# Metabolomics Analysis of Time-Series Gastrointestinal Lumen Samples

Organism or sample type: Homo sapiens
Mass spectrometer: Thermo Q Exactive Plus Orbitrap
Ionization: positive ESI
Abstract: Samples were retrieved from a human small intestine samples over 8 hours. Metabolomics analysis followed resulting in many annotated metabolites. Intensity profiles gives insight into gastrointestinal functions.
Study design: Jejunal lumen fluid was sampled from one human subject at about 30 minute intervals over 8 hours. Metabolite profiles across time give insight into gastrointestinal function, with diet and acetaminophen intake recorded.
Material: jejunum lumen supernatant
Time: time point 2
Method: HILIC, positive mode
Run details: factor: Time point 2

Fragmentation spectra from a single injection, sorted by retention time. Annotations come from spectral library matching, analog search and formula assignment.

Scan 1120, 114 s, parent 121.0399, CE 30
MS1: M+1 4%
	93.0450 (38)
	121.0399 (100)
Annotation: Composition C6H5N2O+; not identified further. Estimated probability 1.00.
Chance of each structure for C6H4N2O [M+H]+: 2-formylpyrrole-1-carbonitrile, N#Cn1cccc1C=O: 0.04 | pyrrolo[1,2-a]imidazol-5-one, O=C1C=Cc2nccn21: 0.04 | 5-formyl-1H-pyrrole-2-carbonitrile, N#Cc1ccc(C=O)[nH]1: 0.04 | other: 0.88
Peak formulas, by exact mass: m/z 93.0450 C5H5N2+ (CO lost) | m/z 121.0399 C6H5N2O+ (precursor)

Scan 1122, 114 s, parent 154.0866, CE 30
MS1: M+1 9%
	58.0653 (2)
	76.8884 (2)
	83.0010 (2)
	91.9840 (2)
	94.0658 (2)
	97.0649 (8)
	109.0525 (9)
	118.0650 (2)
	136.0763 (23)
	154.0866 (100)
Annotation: Likely formula C8H11NO2 ([M+H]+, ion C8H12NO2+). Estimated probability 0.95.
Chance of each structure for C8H11NO2 [M+H]+: 4-(2-hydroxyethylamino)phenol, OCCNc1ccc(O)cc1: 0.32 | other: 0.68
Peak formulas, by exact mass: m/z 58.0653 C3H8N+ (C5H4O2 lost) | m/z 94.0658 C6H8N+ (C2H4O2 lost) | m/z 97.0649 C6H9O+ (C2H3NO lost) | m/z 109.0525 C6H7NO+• | m/z 118.0650 C8H8N+ (2 H2O lost) | m/z 136.0763 C8H10NO+ (H2O lost) | m/z 154.0866 C8H12NO2+ (precursor)

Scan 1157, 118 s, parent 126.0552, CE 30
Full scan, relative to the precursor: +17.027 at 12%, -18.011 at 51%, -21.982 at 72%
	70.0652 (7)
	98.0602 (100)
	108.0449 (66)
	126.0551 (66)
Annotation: Composition C6H8NO2+; not identified further. Estimated probability 0.99.
Peak formulas, by exact mass: m/z 70.0652 C4H8N+ (C2O2 lost) | m/z 98.0602 C5H8NO+ (CO lost) | m/z 108.0449 C6H6NO+ (H2O lost) | m/z 126.0551 C6H8NO2+ (precursor)

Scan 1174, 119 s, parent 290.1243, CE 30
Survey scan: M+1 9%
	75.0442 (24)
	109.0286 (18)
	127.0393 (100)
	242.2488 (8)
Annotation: Composition C12H20NO7+; not identified further. Estimated probability 0.95.
Peak formulas, by exact mass: m/z 75.0442 C3H7O2+ | m/z 109.0286 C6H5O2+ | m/z 127.0393 C6H7O3+

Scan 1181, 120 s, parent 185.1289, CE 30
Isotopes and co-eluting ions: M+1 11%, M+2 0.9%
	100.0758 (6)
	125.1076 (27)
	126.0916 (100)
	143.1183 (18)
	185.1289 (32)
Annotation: Composition C9H17N2O2+; not identified further. Estimated probability 1.00.
Peak formulas, by exact mass: m/z 100.0758 C5H10NO+ (C4H7NO lost) | m/z 125.1076 C7H13N2+ (C2H4O2 lost) | m/z 126.0916 C7H12NO+ (C2H5NO lost) | m/z 143.1183 C7H15N2O+ (C2H2O lost) | m/z 185.1289 C9H17N2O2+ (precursor)

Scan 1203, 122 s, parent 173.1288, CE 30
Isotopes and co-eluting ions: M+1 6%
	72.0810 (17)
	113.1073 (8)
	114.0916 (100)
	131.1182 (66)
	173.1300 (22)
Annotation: [M+H]+ of N-(4-acetamidobutyl)acetamide (C8H16N2O2); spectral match. CC(=O)NCCCCNC(C)=O Isomers are not excluded.
Peak formulas, by exact mass: m/z 72.0810 C4H10N+ | m/z 113.1073 C6H13N2+ (C2H4O2 lost) | m/z 114.0916 C6H12NO+ (C2H5NO lost) | m/z 131.1182 C6H15N2O+ (C2H2O lost) | m/z 173.1300 C8H17N2O2+ (precursor)

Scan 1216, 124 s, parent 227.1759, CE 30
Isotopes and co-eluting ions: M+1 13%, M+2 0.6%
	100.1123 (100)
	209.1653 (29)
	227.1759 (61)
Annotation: Composition C12H23N2O2+; not identified further. Estimated probability 1.00.
Peak formulas, by exact mass: m/z 100.1123 C6H14N+ | m/z 209.1653 C12H21N2O+ (H2O lost) | m/z 227.1759 C12H23N2O2+ (precursor)

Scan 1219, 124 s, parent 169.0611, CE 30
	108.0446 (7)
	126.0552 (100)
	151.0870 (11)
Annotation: Likely formula C7H8N2O3 ([M+H]+, ion C7H9N2O3+). Estimated probability 0.94.
Peak formulas, by exact mass: m/z 108.0446 C6H6NO+ (CH3NO2 lost) | m/z 126.0552 C6H8NO2+ (HNCO lost)

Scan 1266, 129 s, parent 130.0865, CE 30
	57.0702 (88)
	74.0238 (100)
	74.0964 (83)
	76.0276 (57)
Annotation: Composition C6H12NO2+; not identified further. Estimated probability 0.99.
Chance of each structure for C6H11NO2 [M+H]+: N-tert-butyl-2-oxoacetamide, CC(C)(C)NC(=O)C=O: 0.14 | other: 0.86
Peak formulas, by exact mass: m/z 57.0702 C4H9+ (C2H3NO2 lost) | m/z 74.0238 C2H4NO2+ (C4H8 lost) | m/z 74.0964 C4H12N+ (C2O2 lost)

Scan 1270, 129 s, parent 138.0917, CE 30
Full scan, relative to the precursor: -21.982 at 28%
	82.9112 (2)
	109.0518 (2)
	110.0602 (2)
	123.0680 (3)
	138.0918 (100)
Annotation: Likely formula C8H11NO ([M+H]+, ion C8H12NO+). Estimated probability 0.90.
Chance of each structure for C8H11NO [M+H]+: 4-(ethylamino)phenol, CCNc1ccc(O)cc1: 0.42 | 2-(1-methylcyclopropyl)-4H-1,4-oxazine, CC1(C2=CNC=CO2)CC1: 0.06 | 4-ethenyl-2-ethyl-1,2-dihydropyrrol-3-one, C=CC1=CNC(CC)C1=O: 0.05 | other: 0.47
Peak formulas, by exact mass: m/z 109.0518 C6H7NO+• | m/z 110.0602 C6H8NO+ (C2H4 lost) | m/z 123.0680 C7H9NO+• | m/z 138.0918 C8H12NO+ (precursor)

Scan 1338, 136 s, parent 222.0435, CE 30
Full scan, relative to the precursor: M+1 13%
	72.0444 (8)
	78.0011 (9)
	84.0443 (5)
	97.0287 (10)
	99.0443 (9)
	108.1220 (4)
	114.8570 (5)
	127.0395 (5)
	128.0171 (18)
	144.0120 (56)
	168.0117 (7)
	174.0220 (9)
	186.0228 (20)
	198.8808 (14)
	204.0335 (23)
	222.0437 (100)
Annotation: Composition C7H12NO5S+; not identified further. Estimated probability 0.95.
Peak formulas, by exact mass: m/z 72.0444 C3H6NO+ | m/z 78.0011 CH4NOS+ | m/z 84.0443 C4H6NO+ | m/z 97.0287 C5H5O2+ | m/z 99.0443 C5H7O2+ | m/z 127.0395 C6H7O3+ (CH5NO2S lost) | m/z 128.0171 C5H6NOS+ (C2H6O4 lost) | m/z 144.0120 C5H6NO2S+ (C2H6O3 lost) | m/z 168.0117 C7H6NO2S+ (3 H2O lost) | m/z 174.0220 C6H8NO3S+ (CH4O2 lost) | m/z 186.0228 C7H8NO3S+ (2 H2O lost) | m/z 204.0335 C7H10NO4S+ (H2O lost) | m/z 222.0437 C7H12NO5S+ (precursor)

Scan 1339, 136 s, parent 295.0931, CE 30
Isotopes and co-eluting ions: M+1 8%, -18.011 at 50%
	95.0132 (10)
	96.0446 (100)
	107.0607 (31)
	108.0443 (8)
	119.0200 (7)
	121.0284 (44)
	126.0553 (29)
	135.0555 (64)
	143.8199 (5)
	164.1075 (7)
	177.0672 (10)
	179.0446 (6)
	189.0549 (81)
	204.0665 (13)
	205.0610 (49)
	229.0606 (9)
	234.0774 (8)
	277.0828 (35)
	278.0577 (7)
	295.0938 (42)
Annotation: Precursor ion composition C13H15N2O6+; no structure assigned.
Peak formulas, by exact mass: m/z 95.0132 C5H3O2+ | m/z 96.0446 C5H6NO+ | m/z 107.0607 C6H7N2+ | m/z 108.0443 C6H6NO+ | m/z 121.0284 C7H5O2+ | m/z 126.0553 C6H8NO2+ | m/z 135.0555 C7H7N2O+ | m/z 164.1075 C10H14NO+ | m/z 177.0672 C9H9N2O2+ | m/z 179.0446 C8H7N2O3+ | m/z 189.0549 C11H9O3+ | m/z 204.0665 C11H10NO3+ (C2H5NO3 lost) | m/z 205.0610 C10H9N2O3+ (C3H6O3 lost) | m/z 229.0606 C12H9N2O3+ (CH6O3 lost) | m/z 234.0774 C12H12NO4+ (CH3NO2 lost) | m/z 277.0828 C13H13N2O5+ (H2O lost) | m/z 295.0938 C13H15N2O6+ (precursor)

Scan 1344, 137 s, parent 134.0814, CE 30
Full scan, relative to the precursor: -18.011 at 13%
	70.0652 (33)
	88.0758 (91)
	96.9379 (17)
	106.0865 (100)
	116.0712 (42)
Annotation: [M+H]+ of C5H11NO3: N,N-Bis(2-hydroxyethyl)formamide, O=CN(CCO)CCO, or an isomer much like it. Class: Carboxylic acids and derivatives. Estimated probability 0.98.
Chance of each structure for C5H11NO3 [M+H]+: N,N-Bis(2-hydroxyethyl)formamide, O=CN(CCO)CCO: 0.30 | other: 0.70
Peak formulas, by exact mass: m/z 70.0652 C4H8N+ (CH2O2 + H2O lost) | m/z 88.0758 C4H10NO+ (CH2O2 lost) | m/z 106.0865 C4H12NO2+ (CO lost) | m/z 116.0712 C5H10NO2+ (H2O lost)

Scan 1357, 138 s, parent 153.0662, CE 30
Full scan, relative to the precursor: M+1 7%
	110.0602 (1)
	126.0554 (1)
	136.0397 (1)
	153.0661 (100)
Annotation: Likely formula C7H8N2O2 ([M+H]+, ion C7H9N2O2+). Class: Pyridines and derivatives. Estimated probability 0.92.
Chance of each structure: N1-Methyl-2-pyridone-5-carboxamide, Cn1cc(C(N)=O)ccc1=O as [M+H]+: 0.48 | 5-hydroxy-1-methylpyridin-1-ium-3-carboxamide, C[n+]1cc(O)cc(C(N)=O)c1 as [M]+: 0.05 | other: 0.47
Peak formulas, by exact mass: m/z 110.0602 C6H8NO+ (HNCO lost) | m/z 126.0554 C6H8NO2+ (HCN lost) | m/z 136.0397 C7H6NO2+ (NH3 lost) | m/z 153.0661 C7H9N2O2+ (precursor)

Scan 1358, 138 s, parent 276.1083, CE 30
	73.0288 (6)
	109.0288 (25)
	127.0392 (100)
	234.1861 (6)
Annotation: Likely formula C11H14O7 ([M+NH4]+, ion C11H18NO7+). Class: Organooxygen compounds. Estimated probability 0.94.
Chance of each structure for C11H14O7 [M+NH4]+: O=Cc1ccc(COC2OCC(O)C(O)C2O)o1: 0.13 | 2-(2,3-dihydroxyphenoxy)oxane-3,4,5-triol, Oc1cccc(OC2OCC(O)C(O)C2O)c1O: 0.07 | other: 0.80
Peak formulas, by exact mass: m/z 73.0288 C3H5O2+ | m/z 109.0288 C6H5O2+ | m/z 127.0392 C6H7O3+

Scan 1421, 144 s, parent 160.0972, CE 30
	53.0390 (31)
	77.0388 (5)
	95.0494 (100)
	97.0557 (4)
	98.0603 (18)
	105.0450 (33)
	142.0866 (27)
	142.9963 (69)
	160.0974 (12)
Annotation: Likely formula C7H13NO3 ([M+H]+, ion C7H14NO3+). Estimated probability 0.91.
Chance of each structure for C7H13NO3 [M+H]+: calystegine A3, OC1CC2CCC(O)(N2)C1O: 0.13 | 8-azabicyclo[3.2.1]octane-1,2,7-triol, OC1CCC2CC(O)C1(O)N2: 0.08 | other: 0.79
Peak formulas, by exact mass: m/z 53.0390 C4H5+ | m/z 77.0388 C6H5+ (CH9NO3 lost) | m/z 95.0494 C6H7O+ (CH7NO2 lost) | m/z 98.0603 C5H8NO+ (C2H6O2 lost) | m/z 142.0866 C7H12NO2+ (H2O lost) | m/z 160.0974 C7H14NO3+ (precursor)

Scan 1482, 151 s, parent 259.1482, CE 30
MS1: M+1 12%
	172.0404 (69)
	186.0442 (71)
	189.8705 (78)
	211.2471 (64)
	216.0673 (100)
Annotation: Unknown.

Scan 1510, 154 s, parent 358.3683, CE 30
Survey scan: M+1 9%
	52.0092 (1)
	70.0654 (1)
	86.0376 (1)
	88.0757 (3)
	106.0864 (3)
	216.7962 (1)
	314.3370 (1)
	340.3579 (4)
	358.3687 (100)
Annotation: Composition C22H48NO2+; not identified further. Estimated probability 1.00.
Peak formulas, by exact mass: m/z 340.3579 C22H46NO+ (H2O lost) | m/z 358.3687 C22H48NO2+ (precursor)
